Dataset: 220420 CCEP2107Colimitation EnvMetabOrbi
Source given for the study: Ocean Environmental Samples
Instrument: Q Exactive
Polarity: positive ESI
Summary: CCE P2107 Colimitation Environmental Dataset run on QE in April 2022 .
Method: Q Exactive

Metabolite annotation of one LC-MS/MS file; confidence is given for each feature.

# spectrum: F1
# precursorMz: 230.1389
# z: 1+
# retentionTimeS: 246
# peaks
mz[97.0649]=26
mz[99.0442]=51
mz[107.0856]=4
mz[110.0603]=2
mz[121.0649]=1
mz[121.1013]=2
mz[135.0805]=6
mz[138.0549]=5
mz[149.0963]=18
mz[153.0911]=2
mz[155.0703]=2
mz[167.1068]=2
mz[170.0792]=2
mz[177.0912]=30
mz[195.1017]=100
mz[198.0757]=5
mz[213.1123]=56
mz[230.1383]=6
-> Composition C11H20NO4+; not identified further. Likely class: Lactones.
Peak assignments: 97.0649 C6H9O+ | 99.0442 C5H7O2+ | 135.0805 C9H11O+ (C2H9NO3 lost) | 149.0963 C10H13O+ (CH7NO3 lost) | 177.0912 C11H13O2+ (2 H2O + NH3 lost) | 195.1017 C11H15O3+ (H2O + NH3 lost) | 213.1123 C11H17O4+ (NH3 lost) | 230.1383 precursor

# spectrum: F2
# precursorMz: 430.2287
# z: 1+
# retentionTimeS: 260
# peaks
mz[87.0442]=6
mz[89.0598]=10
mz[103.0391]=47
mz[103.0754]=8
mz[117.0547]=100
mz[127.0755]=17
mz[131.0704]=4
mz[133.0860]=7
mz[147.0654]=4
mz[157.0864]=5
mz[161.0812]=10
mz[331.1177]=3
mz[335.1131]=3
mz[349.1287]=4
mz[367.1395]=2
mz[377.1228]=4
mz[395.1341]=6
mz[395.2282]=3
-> Likely formula C17H32O11 ([M+NH4]+, ion C17H36NO11+). Likely class: Carboxylic acids and derivatives.
Candidates for C17H32O11 [M+NH4]+, with the chance of each: COC(=O)COCCOCCOCCOCCOCCOCCOCC(=O)O: 0.44 | something else: 0.56
Peak assignments: 87.0442 C4H7O2+ | 89.0598 C4H9O2+ | 103.0391 C4H7O3+ | 103.0754 C5H11O2+ | 117.0547 C5H9O3+ | 127.0755 C7H11O2+ | 131.0704 C6H11O3+ | 133.0860 C6H13O3+ | 147.0654 C6H11O4+ | 157.0864 C8H13O3+ | 161.0812 C7H13O4+

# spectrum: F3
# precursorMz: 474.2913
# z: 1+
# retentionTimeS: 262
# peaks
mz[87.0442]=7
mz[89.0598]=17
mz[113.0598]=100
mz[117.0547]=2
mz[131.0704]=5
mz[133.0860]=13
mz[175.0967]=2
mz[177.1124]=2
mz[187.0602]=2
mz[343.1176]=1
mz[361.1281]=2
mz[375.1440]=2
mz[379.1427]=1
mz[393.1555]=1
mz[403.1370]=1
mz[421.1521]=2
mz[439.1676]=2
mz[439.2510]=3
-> Likely formula C20H40O11 ([M+NH4]+, ion C20H44NO11+).
Peak assignments: 87.0442 C4H7O2+ | 89.0598 C4H9O2+ | 113.0598 C6H9O2+ | 131.0704 C6H11O3+ | 133.0860 C6H13O3+

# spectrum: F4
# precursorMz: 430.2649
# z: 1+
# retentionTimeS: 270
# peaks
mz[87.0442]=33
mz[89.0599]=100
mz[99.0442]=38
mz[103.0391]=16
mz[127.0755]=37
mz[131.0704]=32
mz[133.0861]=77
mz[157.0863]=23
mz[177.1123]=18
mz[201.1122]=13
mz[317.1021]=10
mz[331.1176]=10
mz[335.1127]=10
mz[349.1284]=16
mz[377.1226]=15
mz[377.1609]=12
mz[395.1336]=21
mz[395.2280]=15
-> Likely formula C18H36O10 ([M+NH4]+, ion C18H40NO10+).
Candidates for C18H36O10 [M+NH4]+, with the chance of each: COC(=O)CCOCCOCCOCCOCCOCCOCCOCCO: 0.22 | O=C(O)CCCOCCOCCOCCOCCOCCOCCOCCO (in silico): 0.03 | something else: 0.75
Peak assignments: 87.0442 C4H7O2+ | 89.0599 C4H9O2+ | 99.0442 C5H7O2+ | 103.0391 C4H7O3+ | 127.0755 C7H11O2+ | 131.0704 C6H11O3+ | 133.0861 C6H13O3+ | 157.0863 C8H13O3+ | 177.1123 C8H17O4+ | 201.1122 C10H17O4+ | 395.2280 C18H35O9+ (H2O + NH3 lost)

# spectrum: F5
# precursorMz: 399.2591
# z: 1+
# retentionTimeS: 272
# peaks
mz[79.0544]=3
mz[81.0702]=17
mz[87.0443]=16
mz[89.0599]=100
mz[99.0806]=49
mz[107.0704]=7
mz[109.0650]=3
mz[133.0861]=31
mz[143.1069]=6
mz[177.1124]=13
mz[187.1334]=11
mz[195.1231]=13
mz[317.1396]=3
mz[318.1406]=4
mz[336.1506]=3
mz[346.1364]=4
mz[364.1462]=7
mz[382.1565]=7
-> Likely formula C18H38O9 ([M+H]+, ion C18H39O9+).
Peak assignments: 81.0702 C6H9+ | 87.0443 C4H7O2+ | 89.0599 C4H9O2+ | 99.0806 C6H11O+ | 107.0704 C4H11O3+ | 133.0861 C6H13O3+ | 143.1069 C8H15O2+ | 177.1124 C8H17O4+ | 187.1334 C10H19O3+ | 195.1231 C8H19O5+

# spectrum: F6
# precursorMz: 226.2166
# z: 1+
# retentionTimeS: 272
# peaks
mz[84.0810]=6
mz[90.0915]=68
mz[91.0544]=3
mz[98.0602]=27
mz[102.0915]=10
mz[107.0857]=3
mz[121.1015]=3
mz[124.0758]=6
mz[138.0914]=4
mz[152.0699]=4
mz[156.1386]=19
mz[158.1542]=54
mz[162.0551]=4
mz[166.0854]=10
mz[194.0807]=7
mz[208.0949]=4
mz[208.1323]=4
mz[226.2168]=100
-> Composition C14H28NO+; not identified further.
Peak assignments: 84.0810 C5H10N+ | 90.0915 C4H12NO+ | 91.0544 C7H7+ | 98.0602 C5H8NO+ | 102.0915 C5H12NO+ | 107.0857 C8H11+ | 121.1015 C9H13+ | 156.1386 C9H18NO+ (C5H10 lost) | 158.1542 C9H20NO+ (C5H8 lost) | 226.2168 precursor

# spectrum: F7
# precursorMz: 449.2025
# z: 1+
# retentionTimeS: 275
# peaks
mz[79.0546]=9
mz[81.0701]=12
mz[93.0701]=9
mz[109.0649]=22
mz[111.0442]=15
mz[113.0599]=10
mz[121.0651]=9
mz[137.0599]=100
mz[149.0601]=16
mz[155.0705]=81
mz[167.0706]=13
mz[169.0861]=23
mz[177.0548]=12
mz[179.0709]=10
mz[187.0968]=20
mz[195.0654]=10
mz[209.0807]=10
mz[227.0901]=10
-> Likely formula C20H32O11 ([M+H]+, ion C20H33O11+).
Peak assignments: 79.0546 C6H7+ | 81.0701 C6H9+ | 93.0701 C7H9+ | 109.0649 C7H9O+ | 111.0442 C6H7O2+ | 113.0599 C6H9O2+ | 121.0651 C8H9O+ | 137.0599 C8H9O2+ | 149.0601 C9H9O2+ | 155.0705 C8H11O3+ | 167.0706 C9H11O3+ | 169.0861 C9H13O3+ | 177.0548 C10H9O3+ | 179.0709 C10H11O3+ | 187.0968 C9H15O4+ | 195.0654 C10H11O4+ | 209.0807 C11H13O4+

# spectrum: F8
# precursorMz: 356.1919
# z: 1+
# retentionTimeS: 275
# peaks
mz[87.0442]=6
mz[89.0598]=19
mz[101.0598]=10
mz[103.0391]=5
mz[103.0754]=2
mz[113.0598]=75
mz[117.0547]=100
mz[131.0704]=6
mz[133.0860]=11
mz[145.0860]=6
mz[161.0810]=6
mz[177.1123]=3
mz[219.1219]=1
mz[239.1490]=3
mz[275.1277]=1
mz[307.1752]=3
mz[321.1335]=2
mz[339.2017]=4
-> Likely formula C14H26O9 ([M+NH4]+, ion C14H30NO9+).
Candidates for C14H26O9 [M+NH4]+, with the chance of each: COC(=O)COCCOCCOCCOCCOCC(=O)OC: 0.12 | O=C(O)CCOCCOCCOCCOCCOCCC(=O)O: 0.08 | something else: 0.80
Peak assignments: 87.0442 C4H7O2+ | 89.0598 C4H9O2+ | 101.0598 C5H9O2+ | 103.0391 C4H7O3+ | 113.0598 C6H9O2+ | 117.0547 C5H9O3+ | 131.0704 C6H11O3+ | 133.0860 C6H13O3+ | 145.0860 C7H13O3+ | 161.0810 C7H13O4+
